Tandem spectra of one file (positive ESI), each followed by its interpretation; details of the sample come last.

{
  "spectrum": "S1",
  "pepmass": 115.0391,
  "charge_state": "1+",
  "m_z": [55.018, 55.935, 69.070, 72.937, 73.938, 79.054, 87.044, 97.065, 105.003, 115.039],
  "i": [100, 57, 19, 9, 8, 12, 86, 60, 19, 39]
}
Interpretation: Ion formula C5H7O3+; adduct and structure open. May be an in-source fragment. Retention 177 s. Energy setting: 40.
Peak assignments: 55.018: C3H3O+; 87.044: C4H7O2+; 115.039: C5H7O3+ precursor

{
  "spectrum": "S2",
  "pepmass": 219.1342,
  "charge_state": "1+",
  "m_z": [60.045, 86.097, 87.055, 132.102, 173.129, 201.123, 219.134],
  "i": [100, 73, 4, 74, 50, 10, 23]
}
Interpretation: C9H18N2O4, seen as [M+H]+. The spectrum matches Serylleucine, C(=O)(O)C(CC(C)C)NC(=O)C(N)CO (MSI level 2). A positional isomer or stereoisomer could give the same spectrum. Retention 166 s. Energy setting: 40.
Peak assignments: 60.045: C2H6NO+; 86.097: C5H12N+; 87.055: C3H7N2O+; 132.102: C6H14NO2+; 173.129: C8H17N2O2+; 201.123: C9H17N2O3+; 219.134: C9H19N2O4+ precursor

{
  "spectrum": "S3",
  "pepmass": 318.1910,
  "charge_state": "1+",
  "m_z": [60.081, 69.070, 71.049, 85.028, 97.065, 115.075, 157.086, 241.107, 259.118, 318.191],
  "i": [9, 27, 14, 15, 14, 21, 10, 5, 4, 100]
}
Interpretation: [M+H]+ of CAR 8:1;O2, C15H27NO6 (rule-based lipid annotation). Only the carbons, unsaturation and extra oxygens of the chain are known. Retention 170 s. Energy setting: 40.
Peak assignments: 60.081: C3H10N+; 69.070: C5H9+; 71.049: C4H7O+; 85.028: C4H5O2+; 97.065: C6H9O+; 115.075: C6H11O2+; 157.086: C8H13O3+; 241.107: C12H17O5+; 259.118: C12H19O6+; 318.191: C15H28NO6+ precursor

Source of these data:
Species: Mus musculus
MS platform: Thermo Q Exactive HF hybrid Orbitrap
Study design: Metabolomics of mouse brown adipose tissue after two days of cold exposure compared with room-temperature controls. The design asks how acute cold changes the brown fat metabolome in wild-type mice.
Material: brown adipose tissue
Method: positive mode, BEH C18
Treatment: cold exposure 4 C
Time: 2 days
Genotype: wild type
Dataset: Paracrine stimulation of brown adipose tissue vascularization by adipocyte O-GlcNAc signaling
